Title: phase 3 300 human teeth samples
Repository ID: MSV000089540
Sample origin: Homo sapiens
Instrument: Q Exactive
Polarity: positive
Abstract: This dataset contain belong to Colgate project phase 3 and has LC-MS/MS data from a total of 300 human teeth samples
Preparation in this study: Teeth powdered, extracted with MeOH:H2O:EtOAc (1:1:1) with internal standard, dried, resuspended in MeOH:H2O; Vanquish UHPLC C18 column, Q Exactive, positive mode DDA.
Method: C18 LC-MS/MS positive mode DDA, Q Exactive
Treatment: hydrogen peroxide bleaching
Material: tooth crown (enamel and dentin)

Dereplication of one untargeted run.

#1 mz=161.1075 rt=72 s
    63.0505 [1]
    101.9500 [3]
    105.0701 [17] C8H9+
    117.0695 [2] C9H9+
    134.0969 [2] C9H12N+
    144.0807 [2] C10H10N+
    161.1075 [100] precursor
Assignment: C10H13N2+; most likely C10H12N2 as [M+H]+. No structure assigned.
Candidates, with the chance of each: glycinexylidide, Cc1cccc(C)c1NC(=O)CN as [M+H-H2O]+ (0.15); 1-(methylideneamino)-2-(2-methylphenyl)ethenamine, C=NC(N)=Cc1ccccc1C as [M+H]+ (0.03); other (0.82)

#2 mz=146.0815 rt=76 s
    53.0392 [4] C4H5+
    55.0548 [3]
    70.0655 [100] C4H8N+
    71.0688 [7]
    85.0650 [23] C5H9O+
    86.0683 [2]
    87.0680 [5]
    96.0444 [4] C5H6NO+
    102.0916 [45] C5H12NO+
    103.0949 [4]
    114.0553 [49] C5H8NO2+
    115.0586 [4]
    128.0708 [4]
    146.0814 [4] precursor
Assignment: Composition C6H12NO3+; not identified further.

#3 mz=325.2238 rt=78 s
    70.0655 [39] C4H8N+
    71.0689 [3]
    72.0811 [9] C4H10N+
    129.1026 [100] C6H13N2O+
    130.1060 [4]
    169.1337 [43] C9H17N2O+
    170.1370 [5]
    183.1493 [2]
    197.1289 [11] C10H17N2O2+
    228.1710 [6] C11H22N3O2+
    238.1553 [8] C12H20N3O2+
    254.1497 [3]
Assignment: C16H29N4O3+; most likely C16H28N4O3 as [M+H]+. No structure assigned. Class: Carboxylic acids and derivatives.
Candidates for C16H28N4O3 [M+H]+, with the chance of each: CC(C)C(NC(=O)C1CCCN1)C(=O)NCC(=O)N1CCCC1 (in silico) (0.15); other (0.85)

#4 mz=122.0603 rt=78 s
    62.9464 [10]
    79.0546 [28] C6H7+
    80.0578 [13]
    81.0702 [14]
    82.0653 [100]
    95.0857 [23]
    96.0445 [20] C5H6NO+
    96.0808 [36]
    105.0530 [11]
    107.0857 [20]
    108.0444 [50] C6H6NO+
Assignment: Composition C7H8NO+; not identified further.

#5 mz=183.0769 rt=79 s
    70.0655 [13] C4H8N+
    94.0289 [100] C5H4NO+
    101.9499 [6]
    113.9640 [53]
    123.0810 [7]
    124.0763 [5] C7H10NO+
    131.9745 [8]
    137.0709 [5] C7H9N2O+
    138.0556 [8] C7H8NO2+
    138.0918 [14]
    141.1031 [6]
    141.9590 [16]
    159.9694 [6]
    166.0868 [12]
Assignment: C8H11N2O3+; most likely C8H10N2O3 as [M+H]+. No structure assigned. Class: Carboxylic acids and derivatives.
Candidates for C8H10N2O3 [M+H]+, with the chance of each: 2-(1H-pyrrole-2-carbonylamino)propanoic acid, CC(NC(=O)c1ccc[nH]1)C(=O)O (0.14); other (0.86)
